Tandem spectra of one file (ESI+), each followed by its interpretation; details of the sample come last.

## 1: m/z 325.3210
298.3102	100 "C19H40NO+"
ID: Ion formula C20H41N2O+; adduct and structure open. Observed at 21.2 min.

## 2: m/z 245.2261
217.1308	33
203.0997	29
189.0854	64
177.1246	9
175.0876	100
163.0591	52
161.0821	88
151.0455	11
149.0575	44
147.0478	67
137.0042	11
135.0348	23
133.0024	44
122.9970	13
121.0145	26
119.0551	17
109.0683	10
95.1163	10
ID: No annotation. Observed at 21.4 min.

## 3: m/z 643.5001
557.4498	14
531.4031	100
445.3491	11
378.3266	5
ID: Not annotated. Observed at 21.8 min.

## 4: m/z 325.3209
307.2535	13
305.0175	14
298.3105	100 "C19H40NO+"
266.9896	25
255.8541	12
177.9265	12
169.9509	12
157.9009	11
137.1320	16 "C10H17+"
128.9518	12
123.1168	30 "C9H15+"
111.1171	17 "C8H15+"
109.1007	26 "C8H13+"
105.0333	21
95.0852	26 "C7H11+"
ID: Ion formula C20H41N2O+; adduct and structure open. Observed at 21.8 min.

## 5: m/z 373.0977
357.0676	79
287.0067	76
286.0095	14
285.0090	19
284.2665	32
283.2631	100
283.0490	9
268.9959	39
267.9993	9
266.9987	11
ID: Unassigned. Observed at 21.9 min.

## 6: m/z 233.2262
233.2265	100 "precursor"
191.1796	3 "C14H23+"
177.1640	9 "C13H21+"
165.1639	1 "C12H21+"
163.1482	12 "C12H19+"
151.1481	3 "C11H19+"
149.1325	18 "C11H17+"
137.1325	3 "C10H17+"
135.1169	23 "C10H15+"
123.1168	3 "C9H15+"
121.1011	14 "C9H13+"
109.1010	4 "C8H13+"
107.0854	6 "C8H11+"
97.1010	1 "C7H13+"
95.0853	6 "C7H11+"
93.0696	4 "C7H9+"
ID: Ion formula C17H29+; adduct and structure open. Observed at 22.2 min.

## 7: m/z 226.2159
226.2167	100 "precursor"
209.1900	22 "C14H25O+"
191.1794	24 "C14H23+"
167.1543	4
156.1383	2 "C9H18NO+"
153.1273	2 "C10H17O+"
149.1328	3 "C11H17+"
142.1224	3 "C8H16NO+"
139.1122	2 "C9H15O+"
135.1168	5
128.1069	4 "C7H14NO+"
121.1011	3 "C9H13+"
114.0912	5 "C6H12NO+"
111.1166	3 "C8H15+"
109.1009	3 "C8H13+"
100.0753	2 "C5H10NO+"
97.1010	3 "C7H13+"
95.0850	4 "C7H11+"
ID: Ion formula C14H28NO+; adduct and structure open. Observed at 22.5 min.

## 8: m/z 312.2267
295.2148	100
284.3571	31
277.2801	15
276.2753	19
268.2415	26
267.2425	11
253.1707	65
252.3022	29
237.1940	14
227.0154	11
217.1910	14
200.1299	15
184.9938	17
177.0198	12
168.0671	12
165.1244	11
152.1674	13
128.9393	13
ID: Unknown. Observed at 22.6 min.

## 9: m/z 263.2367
263.2371	100 "precursor"
245.2267	20 "C18H29+"
189.1638	2 "C14H21+"
175.1483	3 "C13H19+"
165.1638	3 "C12H21+"
163.1482	3 "C12H19+"
161.1326	3 "C12H17+"
151.1483	3 "C11H19+"
149.1326	3 "C11H17+"
147.1170	3 "C11H15+"
137.1325	4 "C10H17+"
135.1170	3 "C10H15+"
133.1013	3 "C10H13+"
123.1169	7 "C9H15+"
121.1011	3 "C9H13+"
109.1011	11 "C8H13+"
107.0854	2 "C8H11+"
95.0853	10 "C7H11+"
ID: Ion formula C18H31O+; adduct and structure open. Observed at 22.6 min.

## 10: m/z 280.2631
280.2635	100 "precursor"
263.2371	79 "C18H31O+"
245.2265	64 "C18H29+"
221.2265	6 "C16H29+"
179.1795	9 "C13H23+"
175.1480	7
165.1637	8 "C12H21+"
163.1482	8 "C12H19+"
161.1325	8
149.1325	8 "C11H17+"
147.1169	8 "C11H15+"
135.1169	7 "C10H15+"
133.1012	8 "C10H13+"
123.1168	10 "C9H15+"
121.1011	7 "C9H13+"
109.1010	13 "C8H13+"
97.1009	6 "C7H13+"
95.0852	12 "C7H11+"
ID: Ion formula C18H34NO+; adduct and structure open. Observed at 23.2 min.

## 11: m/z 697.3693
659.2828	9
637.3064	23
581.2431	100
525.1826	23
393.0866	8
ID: Unknown. Observed at 23.2 min.

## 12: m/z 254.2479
254.2478	100 "precursor"
237.2215	22 "C16H29O+"
219.2109	23 "C16H27+"
184.1696	2 "C11H22NO+"
170.1541	2 "C10H20NO+"
163.1481	4
149.1324	5
142.1226	3 "C8H16NO+"
137.1324	2 "C10H17+"
135.1169	5 "C10H15+"
128.1070	3 "C7H14NO+"
123.1168	3 "C9H15+"
121.1011	3 "C9H13+"
114.0912	4 "C6H12NO+"
111.1168	3 "C8H15+"
109.1011	2 "C8H13+"
97.1010	5 "C7H13+"
95.0853	2 "C7H11+"
ID: Likely formula C16H31NO ([M+H]+, ion C16H32NO+). Observed at 23.5 min.

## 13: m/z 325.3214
308.2940	41 "C20H38NO+"
266.9893	49
265.9869	31
261.2211	31
231.1899	21
151.1486	49 "C11H19+"
149.1321	50 "C11H17+"
149.0083	27
137.1330	51 "C10H17+"
135.1159	37 "C10H15+"
123.1171	100 "C9H15+"
122.0159	23
121.1012	34 "C9H13+"
111.1173	47 "C8H15+"
111.0802	30 "C7H11O+"
109.1011	83 "C8H13+"
97.1011	54 "C7H13+"
95.0851	54 "C7H11+"
ID: Best formula C20H40N2O as [M+H]+; not identified further. Observed at 23.5 min.

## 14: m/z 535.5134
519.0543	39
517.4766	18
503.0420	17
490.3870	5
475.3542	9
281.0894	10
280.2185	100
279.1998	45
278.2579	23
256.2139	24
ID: No confident match or formula. Observed at 23.6 min.

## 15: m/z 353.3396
233.2265	11
193.1952	21 "C14H25+"
191.1795	47 "C14H23+"
179.1794	15 "C13H23+"
177.1639	14 "C13H21+"
165.1637	26 "C12H21+"
163.1481	11 "C12H19+"
151.1481	75 "C11H19+"
149.1325	30 "C11H17+"
137.1325	54 "C10H17+"
135.1168	11 "C10H15+"
127.1118	20 "C8H15O+"
125.1324	21 "C9H17+"
123.1168	78 "C9H15+"
111.1168	55 "C8H15+"
109.1011	100 "C8H13+"
97.1009	49 "C7H13+"
95.0853	41 "C7H11+"
ID: Likely formula C23H44O2 ([M+H]+, ion C23H45O2+). Observed at 23.7 min.

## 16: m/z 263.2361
263.2368	100 "precursor"
245.2263	25 "C18H29+"
189.1642	2 "C14H21+"
175.1489	3 "C13H19+"
165.1635	4 "C12H21+"
163.1481	4 "C12H19+"
161.1323	5 "C12H17+"
151.1479	3 "C11H19+"
149.1323	4 "C11H17+"
147.1165	3 "C11H15+"
137.1325	4 "C10H17+"
135.1170	4 "C10H15+"
133.1013	4 "C10H13+"
123.1167	9 "C9H15+"
121.1009	4 "C9H13+"
109.1010	12 "C8H13+"
95.0852	12 "C7H11+"
93.0695	2 "C7H9+"
ID: Ion formula C18H31O+; adduct and structure open. Observed at 23.7 min.

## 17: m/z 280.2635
280.2634	100 "precursor"
263.2371	47 "C18H31O+"
245.2265	30 "C18H29+"
179.1794	4 "C13H23+"
165.1638	4 "C12H21+"
163.1481	3 "C12H19+"
161.1324	3
151.1481	3 "C11H19+"
149.1325	3 "C11H17+"
147.1169	3 "C11H15+"
142.1228	3 "C8H16NO+"
135.1169	3 "C10H15+"
128.1071	3 "C7H14NO+"
123.1169	4 "C9H15+"
121.1010	3 "C9H13+"
114.0913	3 "C6H12NO+"
109.1010	5 "C8H13+"
95.0852	4 "C7H11+"
ID: Ion formula C18H34NO+; adduct and structure open. Observed at 24.2 min.

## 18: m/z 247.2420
247.2422	100 "precursor"
205.1953	2 "C15H25+"
191.1795	5 "C14H23+"
179.1794	1 "C13H23+"
177.1640	6 "C13H21+"
165.1638	2 "C12H21+"
163.1482	9 "C12H19+"
151.1482	2 "C11H19+"
149.1326	14 "C11H17+"
137.1327	2 "C10H17+"
135.1170	17 "C10H15+"
123.1169	2 "C9H15+"
121.1012	11 "C9H13+"
109.1011	3 "C8H13+"
107.0855	4 "C8H11+"
97.1009	1 "C7H13+"
95.0853	5 "C7H11+"
93.0696	2 "C7H9+"
ID: Ion formula C18H31+; adduct and structure open. Observed at 24.3 min.

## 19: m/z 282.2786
282.2792	100 "precursor"
265.2526	32 "C18H33O+"
247.2422	36 "C18H31+"
177.1638	5
163.1481	7
156.1383	5 "C9H18NO+"
149.1325	11 "C11H17+"
142.1227	6 "C8H16NO+"
135.1169	11 "C10H15+"
128.1070	8 "C7H14NO+"
125.0961	5 "C8H13O+"
121.1011	7 "C9H13+"
114.0912	10 "C6H12NO+"
111.1167	10 "C8H15+"
109.1010	7 "C8H13+"
100.0755	6 "C5H10NO+"
97.1009	13 "C7H13+"
95.0853	8 "C7H11+"
ID: [M+H]+ of FA 18:1 amide, C18H35NO; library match, given at the level the spectrum supports. Observed at 24.4 min.

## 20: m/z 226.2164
226.2167	100 "precursor"
209.1900	22 "C14H25O+"
191.1795	24 "C14H23+"
156.1384	3 "C9H18NO+"
149.1326	2 "C11H17+"
142.1226	3 "C8H16NO+"
139.1117	2 "C9H15O+"
135.1169	5
128.1070	4 "C7H14NO+"
125.0962	2 "C8H13O+"
121.1010	3 "C9H13+"
114.0912	4 "C6H12NO+"
111.1167	3 "C8H15+"
111.0803	2 "C7H11O+"
109.1010	3 "C8H13+"
100.0755	2 "C5H10NO+"
97.1009	3 "C7H13+"
95.0853	3 "C7H11+"
ID: Ion formula C14H28NO+; adduct and structure open. Observed at 24.5 min.

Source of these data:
Source: Homo sapiens
MS platform: LTQ Orbitrap Velos
Time: 7 hours
Treatment: MERS-CoV delta4b mutant infection
Material: Calu-3 2B4 cells
Method: lipidomics, positive mode
Data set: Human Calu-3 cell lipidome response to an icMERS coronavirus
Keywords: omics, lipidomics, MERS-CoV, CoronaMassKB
